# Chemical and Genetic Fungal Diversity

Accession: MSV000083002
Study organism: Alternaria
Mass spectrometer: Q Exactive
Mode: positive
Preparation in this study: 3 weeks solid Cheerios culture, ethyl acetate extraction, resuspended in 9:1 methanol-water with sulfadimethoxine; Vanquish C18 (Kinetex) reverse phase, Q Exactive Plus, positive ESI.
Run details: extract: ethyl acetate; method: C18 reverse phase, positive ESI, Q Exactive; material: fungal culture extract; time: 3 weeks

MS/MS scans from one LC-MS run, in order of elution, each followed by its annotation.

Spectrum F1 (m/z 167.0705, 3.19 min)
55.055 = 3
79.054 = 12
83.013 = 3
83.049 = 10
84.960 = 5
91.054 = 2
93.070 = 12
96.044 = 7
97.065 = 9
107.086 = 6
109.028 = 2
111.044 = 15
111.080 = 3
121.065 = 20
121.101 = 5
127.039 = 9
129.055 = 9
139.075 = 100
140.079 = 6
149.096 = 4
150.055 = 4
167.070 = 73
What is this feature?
The ion is C9H11O3+.
Annotated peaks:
79.054 C6H7+
83.049 C5H7O+
93.070 C7H9+
97.065 C6H9O+
111.044 C6H7O2+
121.065 C8H9O+
127.039 C6H7O3+
129.055 C6H9O3+
139.075 C8H11O2+
167.070 C9H11O3+ precursor

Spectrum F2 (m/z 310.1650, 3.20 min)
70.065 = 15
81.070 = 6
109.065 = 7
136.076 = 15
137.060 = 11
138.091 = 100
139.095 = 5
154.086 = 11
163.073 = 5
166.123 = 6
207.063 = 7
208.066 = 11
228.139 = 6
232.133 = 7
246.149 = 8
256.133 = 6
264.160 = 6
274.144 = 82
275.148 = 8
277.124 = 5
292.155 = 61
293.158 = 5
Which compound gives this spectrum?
The ion is C16H24NO5+.
Annotated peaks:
70.065 C4H8N+
81.070 C6H9+
109.065 C7H9O+
136.076 C8H10NO+
137.060 C8H9O2+
138.091 C8H12NO+
154.086 C8H12NO2+
166.123 C10H16NO+
228.139 C15H18NO+
232.133 C14H18NO2+
246.149 C15H20NO2+
256.133 C16H18NO2+
264.160 C15H22NO3+
274.144 C16H20NO3+
292.155 C16H22NO4+

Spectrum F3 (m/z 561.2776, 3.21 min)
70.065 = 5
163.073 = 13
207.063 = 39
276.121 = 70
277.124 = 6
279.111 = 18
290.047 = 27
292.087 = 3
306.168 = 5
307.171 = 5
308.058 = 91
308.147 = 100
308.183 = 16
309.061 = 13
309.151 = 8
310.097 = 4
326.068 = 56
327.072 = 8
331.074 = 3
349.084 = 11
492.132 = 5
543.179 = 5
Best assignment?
Unassigned.

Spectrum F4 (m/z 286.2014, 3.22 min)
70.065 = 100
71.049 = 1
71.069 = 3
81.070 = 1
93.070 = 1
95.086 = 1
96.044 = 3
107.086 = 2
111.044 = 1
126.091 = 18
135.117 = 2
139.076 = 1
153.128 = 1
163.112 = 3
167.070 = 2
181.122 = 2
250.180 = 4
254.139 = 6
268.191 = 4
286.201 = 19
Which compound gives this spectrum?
The ion is C15H28NO4+.
Annotated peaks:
70.065 C4H8N+
126.091 C7H12NO+
268.191 C15H26NO3+
286.201 C15H28NO4+ precursor

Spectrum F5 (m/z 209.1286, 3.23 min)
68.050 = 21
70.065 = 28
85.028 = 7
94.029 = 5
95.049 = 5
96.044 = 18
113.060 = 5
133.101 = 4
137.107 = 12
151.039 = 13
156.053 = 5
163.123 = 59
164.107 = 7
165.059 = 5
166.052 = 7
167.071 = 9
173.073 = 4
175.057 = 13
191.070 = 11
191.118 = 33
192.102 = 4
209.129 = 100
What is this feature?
The ion is C11H17N2O2+.
Annotated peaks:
68.050 C4H6N+
70.065 C4H8N+
85.028 C4H5O2+
94.029 C5H4NO+
95.049 C6H7O+
96.044 C5H6NO+
113.060 C6H9O2+
133.101 C10H13+
137.107 C8H13N2+
163.123 C10H15N2+
164.107 C10H14NO+
191.118 C11H15N2O+
192.102 C11H14NO2+
209.129 C11H17N2O2+ precursor
